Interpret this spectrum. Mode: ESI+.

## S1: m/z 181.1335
strong (>30%): 181.133 [C10H17N2O+ precursor]
medium (5-30%): 137.107 [C8H13N2+ (loss of C2H4O)] 163.086
weak (<5%): 79.895 121.076 [C7H9N2+ (loss of C3H8O)] 139.123 [C8H15N2+ (loss of C2H2O)] 153.980 158.024 164.106
Result: Likely formula C10H16N2O ([M+H]+, ion C10H17N2O+). tR 3.1 min.
Chance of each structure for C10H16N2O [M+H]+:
3-(2,6-dimethylpyrimidin-4-yl)butan-2-ol, Cc1cc(C(C)C(C)O)nc(C)n1: 0.12
none of these: 0.88

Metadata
Species: Caenorhabditis elegans
MS platform: Q Exactive HF
Genotype: wild type (N2)
Material: spent medium (exo-metabolome)
Method: MS2 acquisition: top5
Study: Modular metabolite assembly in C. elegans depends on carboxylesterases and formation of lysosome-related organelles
